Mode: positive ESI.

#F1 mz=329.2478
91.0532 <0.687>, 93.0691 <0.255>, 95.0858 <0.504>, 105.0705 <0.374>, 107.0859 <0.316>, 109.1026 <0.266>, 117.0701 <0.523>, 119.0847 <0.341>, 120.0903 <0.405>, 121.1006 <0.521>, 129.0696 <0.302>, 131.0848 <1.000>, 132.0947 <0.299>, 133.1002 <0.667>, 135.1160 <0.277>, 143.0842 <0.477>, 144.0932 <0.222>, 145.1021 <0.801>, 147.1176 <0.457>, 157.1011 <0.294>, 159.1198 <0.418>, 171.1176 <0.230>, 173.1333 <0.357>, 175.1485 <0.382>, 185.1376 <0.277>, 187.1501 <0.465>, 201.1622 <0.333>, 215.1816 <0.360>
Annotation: The ion is C22H33O2+. (p = 1.00). Elutes at 5.4 min.
Fragment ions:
- 91.0532 = C7H7+
- 93.0691 = C7H9+
- 95.0858 = C7H11+
- 105.0705 = C8H9+
- 107.0859 = C8H11+
- 117.0701 = C9H9+
- 119.0847 = C9H11+
- 121.1006 = C9H13+
- 129.0696 = C10H9+
- 131.0848 = C10H11+
- 133.1002 = C10H13+
- 135.1160 = C10H15+
- 143.0842 = C11H11+
- 145.1021 = C11H13+
- 147.1176 = C11H15+
- 157.1011 = C12H13+
- 171.1176 = C13H15+
- 173.1333 = C13H17+
- 175.1485 = C13H19+
- 201.1622 = C15H21+

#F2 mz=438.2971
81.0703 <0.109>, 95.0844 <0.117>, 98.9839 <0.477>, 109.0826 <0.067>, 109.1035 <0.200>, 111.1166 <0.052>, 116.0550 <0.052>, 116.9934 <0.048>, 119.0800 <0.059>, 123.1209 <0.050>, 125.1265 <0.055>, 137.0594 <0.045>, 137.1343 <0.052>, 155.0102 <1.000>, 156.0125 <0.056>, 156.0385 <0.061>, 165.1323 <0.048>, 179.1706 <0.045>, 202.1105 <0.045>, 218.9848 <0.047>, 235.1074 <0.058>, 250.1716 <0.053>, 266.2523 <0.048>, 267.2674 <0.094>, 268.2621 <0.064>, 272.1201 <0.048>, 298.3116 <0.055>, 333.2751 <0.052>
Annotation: The ion is C21H45NO6P+. (p = 0.94). Elutes at 5.6 min.
Fragment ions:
- 81.0703 = C6H9+
- 95.0844 = C7H11+
- 98.9839 = H4O4P+
- 111.1166 = C8H15+
- 137.0594 = C8H9O2+
- 155.0102 = C3H8O5P+
- 267.2674 = C18H35O+
- 268.2621 = C17H34NO+
- 298.3116 = C19H40NO+

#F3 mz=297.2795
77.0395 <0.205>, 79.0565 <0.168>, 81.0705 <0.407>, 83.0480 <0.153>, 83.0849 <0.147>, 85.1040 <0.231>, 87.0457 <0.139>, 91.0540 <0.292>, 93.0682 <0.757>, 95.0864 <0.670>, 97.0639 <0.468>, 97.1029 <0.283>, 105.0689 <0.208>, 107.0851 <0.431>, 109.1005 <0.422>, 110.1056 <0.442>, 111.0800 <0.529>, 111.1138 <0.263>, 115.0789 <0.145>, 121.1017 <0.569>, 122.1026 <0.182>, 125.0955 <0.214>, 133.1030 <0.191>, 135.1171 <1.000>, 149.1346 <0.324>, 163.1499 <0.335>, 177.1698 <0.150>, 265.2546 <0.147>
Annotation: The ion is C19H37O2+. (p = 1.00). Elutes at 5.7 min.
Fragment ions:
- 77.0395 = C6H5+
- 81.0705 = C6H9+
- 83.0480 = C5H7O+
- 83.0849 = C6H11+
- 91.0540 = C7H7+
- 95.0864 = C7H11+
- 97.0639 = C6H9O+
- 105.0689 = C8H9+
- 107.0851 = C8H11+
- 109.1005 = C8H13+
- 111.0800 = C7H11O+
- 121.1017 = C9H13+
- 125.0955 = C8H13O+
- 135.1171 = C10H15+
- 265.2546 = C18H33O+

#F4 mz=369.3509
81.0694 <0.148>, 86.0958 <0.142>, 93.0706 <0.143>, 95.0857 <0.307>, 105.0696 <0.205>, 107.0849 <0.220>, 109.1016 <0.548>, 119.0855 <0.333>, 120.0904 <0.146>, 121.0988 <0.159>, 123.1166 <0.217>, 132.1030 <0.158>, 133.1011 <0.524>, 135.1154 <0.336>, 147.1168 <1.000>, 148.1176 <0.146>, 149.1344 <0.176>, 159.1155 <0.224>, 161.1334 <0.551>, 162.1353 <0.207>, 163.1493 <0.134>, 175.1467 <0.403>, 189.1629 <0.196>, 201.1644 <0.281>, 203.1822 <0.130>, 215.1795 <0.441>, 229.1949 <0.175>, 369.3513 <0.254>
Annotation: Level 4: C27H45+. Elutes at 6.0 min.
Fragment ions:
- 81.0694 = C6H9+
- 93.0706 = C7H9+
- 95.0857 = C7H11+
- 105.0696 = C8H9+
- 107.0849 = C8H11+
- 109.1016 = C8H13+
- 119.0855 = C9H11+
- 123.1166 = C9H15+
- 133.1011 = C10H13+
- 147.1168 = C11H15+
- 159.1155 = C12H15+
- 161.1334 = C12H17+
- 163.1493 = C12H19+
- 175.1467 = C13H19+
- 189.1629 = C14H21+
- 201.1644 = C15H21+
- 215.1795 = C16H23+
- 229.1949 = C17H25+
- 369.3513 = C27H45+ (precursor)

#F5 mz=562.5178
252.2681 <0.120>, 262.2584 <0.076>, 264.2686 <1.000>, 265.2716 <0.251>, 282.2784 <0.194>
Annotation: Head-group and chain ions give ceramide: Cer 18:1;O2/18:2, C36H67NO3, [M+H]+. Elutes at 6.2 min.
Fragment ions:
- 252.2681 = C17H34N+
- 264.2686 = C18H34N+
- 282.2784 = C18H36NO+

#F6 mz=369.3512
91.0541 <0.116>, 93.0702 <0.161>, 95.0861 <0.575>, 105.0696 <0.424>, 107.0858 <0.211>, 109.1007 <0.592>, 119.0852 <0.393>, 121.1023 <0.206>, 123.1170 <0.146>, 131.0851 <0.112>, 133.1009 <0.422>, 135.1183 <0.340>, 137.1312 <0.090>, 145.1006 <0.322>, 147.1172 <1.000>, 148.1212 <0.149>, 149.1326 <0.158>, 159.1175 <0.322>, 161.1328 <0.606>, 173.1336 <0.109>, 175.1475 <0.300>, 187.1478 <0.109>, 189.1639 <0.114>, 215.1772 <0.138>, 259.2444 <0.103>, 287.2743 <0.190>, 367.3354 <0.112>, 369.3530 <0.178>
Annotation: The ion is C27H45+. Likely class: Steroids and steroid derivatives. (p = 1.00). Elutes at 6.4 min.
Fragment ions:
- 91.0541 = C7H7+
- 93.0702 = C7H9+
- 95.0861 = C7H11+
- 105.0696 = C8H9+
- 107.0858 = C8H11+
- 109.1007 = C8H13+
- 119.0852 = C9H11+
- 121.1023 = C9H13+
- 123.1170 = C9H15+
- 131.0851 = C10H11+
- 133.1009 = C10H13+
- 137.1312 = C10H17+
- 145.1006 = C11H13+
- 147.1172 = C11H15+
- 149.1326 = C11H17+
- 159.1175 = C12H15+
- 161.1328 = C12H17+
- 173.1336 = C13H17+
- 175.1475 = C13H19+
- 187.1478 = C14H19+
- 189.1639 = C14H21+
- 287.2743 = C21H35+
- 369.3530 = C27H45+ (precursor)

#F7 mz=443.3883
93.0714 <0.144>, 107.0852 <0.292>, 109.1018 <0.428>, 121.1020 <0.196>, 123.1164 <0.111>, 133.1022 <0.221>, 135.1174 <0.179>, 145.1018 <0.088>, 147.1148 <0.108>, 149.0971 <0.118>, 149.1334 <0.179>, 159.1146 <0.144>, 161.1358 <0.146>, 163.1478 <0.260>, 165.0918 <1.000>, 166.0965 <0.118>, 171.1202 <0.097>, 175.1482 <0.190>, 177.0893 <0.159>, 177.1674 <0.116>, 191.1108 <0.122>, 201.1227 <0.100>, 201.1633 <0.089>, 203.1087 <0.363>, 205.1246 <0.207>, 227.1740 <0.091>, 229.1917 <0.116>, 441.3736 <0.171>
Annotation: The ion is C30H51O2+. Likely class: Prenol lipids. (p = 0.98). Elutes at 6.5 min.
Fragment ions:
- 107.0852 = C8H11+
- 109.1018 = C8H13+
- 121.1020 = C9H13+
- 123.1164 = C9H15+
- 133.1022 = C10H13+
- 135.1174 = C10H15+
- 145.1018 = C11H13+
- 149.0971 = C10H13O+
- 149.1334 = C11H17+
- 163.1478 = C12H19+
- 165.0918 = C10H13O2+
- 175.1482 = C13H19+
- 201.1633 = C15H21+

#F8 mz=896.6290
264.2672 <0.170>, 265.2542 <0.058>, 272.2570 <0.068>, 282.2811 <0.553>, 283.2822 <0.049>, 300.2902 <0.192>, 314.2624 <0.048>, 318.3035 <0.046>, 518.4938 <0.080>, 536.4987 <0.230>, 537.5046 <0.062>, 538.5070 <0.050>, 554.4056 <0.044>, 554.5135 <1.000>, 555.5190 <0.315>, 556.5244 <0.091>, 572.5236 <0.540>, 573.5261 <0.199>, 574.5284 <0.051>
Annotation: Not annotated. Elutes at 6.7 min.

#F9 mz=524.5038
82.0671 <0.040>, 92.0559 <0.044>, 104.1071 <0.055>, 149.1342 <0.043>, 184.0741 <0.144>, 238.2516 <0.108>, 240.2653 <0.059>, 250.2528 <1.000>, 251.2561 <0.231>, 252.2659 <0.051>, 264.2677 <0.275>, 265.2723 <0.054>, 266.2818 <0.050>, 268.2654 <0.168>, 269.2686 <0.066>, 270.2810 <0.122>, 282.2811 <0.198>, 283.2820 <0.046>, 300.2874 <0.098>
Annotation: Ion C33H66NO3+, likely [M+H]+ of C33H65NO3; structure open. Likely class: Sphingolipids. (p = 0.92). Elutes at 6.8 min.
Fragment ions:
- 104.1071 = C5H14NO+
- 238.2516 = C16H32N+
- 250.2528 = C17H32N+
- 264.2677 = C18H34N+
- 268.2654 = C17H34NO+
- 270.2810 = C17H36NO+
- 282.2811 = C18H36NO+
- 300.2874 = C18H38NO2+

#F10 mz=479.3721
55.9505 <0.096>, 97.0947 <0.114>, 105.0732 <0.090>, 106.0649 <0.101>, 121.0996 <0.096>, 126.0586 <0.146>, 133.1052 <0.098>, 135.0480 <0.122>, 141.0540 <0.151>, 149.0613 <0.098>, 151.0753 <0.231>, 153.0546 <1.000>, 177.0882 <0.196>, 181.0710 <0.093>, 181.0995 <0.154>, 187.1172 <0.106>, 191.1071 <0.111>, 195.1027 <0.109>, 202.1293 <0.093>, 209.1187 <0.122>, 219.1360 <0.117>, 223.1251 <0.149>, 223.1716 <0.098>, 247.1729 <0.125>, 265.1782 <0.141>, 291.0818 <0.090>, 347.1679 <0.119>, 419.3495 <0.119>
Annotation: The ion is C29H51O5+. (p = 0.90). Elutes at 6.9 min.
Fragment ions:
- 141.0540 = C7H9O3+
- 151.0753 = C9H11O2+
- 153.0546 = C8H9O3+
- 191.1071 = C12H15O2+
- 195.1027 = C11H15O3+
- 209.1187 = C12H17O3+
- 265.1782 = C16H25O3+
- 419.3495 = C27H47O3+

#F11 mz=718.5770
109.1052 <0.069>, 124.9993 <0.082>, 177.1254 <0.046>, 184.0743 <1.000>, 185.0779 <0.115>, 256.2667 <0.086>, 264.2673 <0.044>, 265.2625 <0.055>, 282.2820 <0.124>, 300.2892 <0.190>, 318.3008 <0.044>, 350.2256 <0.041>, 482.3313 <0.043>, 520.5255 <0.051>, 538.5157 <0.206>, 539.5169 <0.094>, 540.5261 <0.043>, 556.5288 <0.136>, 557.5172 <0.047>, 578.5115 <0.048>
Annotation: Lipid: PC O-32:1 (C40H80NO7P, [M+H]+). Elutes at 7.1 min.
Fragment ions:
- 124.9993 = C2H6O4P+
- 264.2673 = C18H34N+
- 300.2892 = C18H38NO2+
- 318.3008 = C18H40NO3+
- 538.5157 = C34H68NO3+
- 556.5288 = C34H70NO4+
- 578.5115 = C36H68NO4+

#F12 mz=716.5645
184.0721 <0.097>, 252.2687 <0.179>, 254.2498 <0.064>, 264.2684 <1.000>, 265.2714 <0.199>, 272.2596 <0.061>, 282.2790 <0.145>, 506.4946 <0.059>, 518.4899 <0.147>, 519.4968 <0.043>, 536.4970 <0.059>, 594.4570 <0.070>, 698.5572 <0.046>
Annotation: Level 3: C40H77NO9 | [M+H]+ | HexCer 34:1;O3 or isomer. Class: hexosylceramide. Elutes at 7.5 min.
Fragment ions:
- 252.2687 = C17H34N+
- 254.2498 = C16H32NO+
- 264.2684 = C18H34N+
- 272.2596 = C16H34NO2+
- 282.2790 = C18H36NO+
- 506.4946 = C33H64NO2+
- 518.4899 = C34H64NO2+
- 698.5572 = C40H76NO8+

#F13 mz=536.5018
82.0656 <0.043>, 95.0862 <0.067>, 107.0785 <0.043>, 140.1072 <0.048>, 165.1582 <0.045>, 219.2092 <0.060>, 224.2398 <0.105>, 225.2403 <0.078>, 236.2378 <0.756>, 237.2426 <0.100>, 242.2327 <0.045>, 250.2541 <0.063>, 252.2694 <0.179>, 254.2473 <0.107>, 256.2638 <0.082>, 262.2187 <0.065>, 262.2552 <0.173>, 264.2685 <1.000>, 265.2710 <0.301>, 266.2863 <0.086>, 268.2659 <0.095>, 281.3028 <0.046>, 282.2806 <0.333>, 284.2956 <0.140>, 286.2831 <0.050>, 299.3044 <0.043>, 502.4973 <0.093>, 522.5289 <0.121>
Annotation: ceramide; Cer 34:2;O2; C34H65NO3; [M+H]+. Elutes at 7.8 min.
Fragment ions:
- 82.0656 = C5H8N+
- 95.0862 = C7H11+
- 140.1072 = C8H14NO+
- 219.2092 = C16H27+
- 236.2378 = C16H30N+
- 250.2541 = C17H32N+
- 252.2694 = C17H34N+
- 254.2473 = C16H32NO+
- 256.2638 = C16H34NO+
- 264.2685 = C18H34N+
- 266.2863 = C18H36N+
- 282.2806 = C18H36NO+
- 284.2956 = C18H38NO+

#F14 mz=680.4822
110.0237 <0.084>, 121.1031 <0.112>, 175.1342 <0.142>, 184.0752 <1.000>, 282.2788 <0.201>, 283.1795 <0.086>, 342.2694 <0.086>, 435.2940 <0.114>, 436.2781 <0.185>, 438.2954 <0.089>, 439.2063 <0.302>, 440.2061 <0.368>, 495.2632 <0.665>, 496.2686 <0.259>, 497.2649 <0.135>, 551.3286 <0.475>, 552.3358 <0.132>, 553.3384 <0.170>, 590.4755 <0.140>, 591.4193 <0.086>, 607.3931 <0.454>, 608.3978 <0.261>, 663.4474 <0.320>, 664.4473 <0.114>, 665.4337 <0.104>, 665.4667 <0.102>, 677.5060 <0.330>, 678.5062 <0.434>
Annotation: The ion is C42H67NO4P+. (p = 0.91). Elutes at 7.9 min.
Fragment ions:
- 184.0752 = C12H10NO+
- 282.2788 = C18H36NO+
- 439.2063 = C26H32O4P+
- 495.2632 = C30H40O4P+
- 551.3286 = C34H48O4P+
- 607.3931 = C38H56O4P+
- 664.4473 = C41H63NO4P+

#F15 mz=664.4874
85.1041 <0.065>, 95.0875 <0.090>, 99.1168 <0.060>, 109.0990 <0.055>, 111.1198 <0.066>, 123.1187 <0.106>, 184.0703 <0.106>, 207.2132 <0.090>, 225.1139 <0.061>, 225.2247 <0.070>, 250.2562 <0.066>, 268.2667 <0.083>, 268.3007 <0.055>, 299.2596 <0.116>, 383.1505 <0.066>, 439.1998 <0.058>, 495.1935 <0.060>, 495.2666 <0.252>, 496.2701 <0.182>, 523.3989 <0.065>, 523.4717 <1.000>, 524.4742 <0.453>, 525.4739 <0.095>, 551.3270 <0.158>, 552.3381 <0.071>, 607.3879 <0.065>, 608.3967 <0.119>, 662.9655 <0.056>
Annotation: The ion is C35H71NO8P+. Likely class: Glycerophospholipids. (p = 0.93). Elutes at 8.0 min.
Fragment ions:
- 99.1168 = C7H15+
- 225.1139 = C12H17O4+
- 268.3007 = C18H38N+
- 299.2596 = C18H35O3+
- 523.4717 = C33H63O4+

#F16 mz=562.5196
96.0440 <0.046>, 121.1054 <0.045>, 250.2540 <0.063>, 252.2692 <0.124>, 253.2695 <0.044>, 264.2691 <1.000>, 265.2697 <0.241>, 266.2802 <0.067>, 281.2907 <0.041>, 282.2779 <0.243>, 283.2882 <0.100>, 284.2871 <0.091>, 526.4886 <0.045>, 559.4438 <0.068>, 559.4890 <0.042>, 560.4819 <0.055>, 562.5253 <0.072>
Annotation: [M+H]+ of Cer 18:1;O2/18:2, C36H67NO3 (rule-based lipid annotation). Elutes at 8.0 min.
Fragment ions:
- 96.0440 = C5H6NO+
- 250.2540 = C17H32N+
- 252.2692 = C17H34N+
- 264.2691 = C18H34N+
- 282.2779 = C18H36NO+
- 562.5253 = C36H68NO3+ (precursor)

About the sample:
Source: Mus musculus
MS platform: impact
Material: feces
Genotype: ApoE knockout
Dataset: ApoE-Knockout Mice Hypoxia Antibiotics
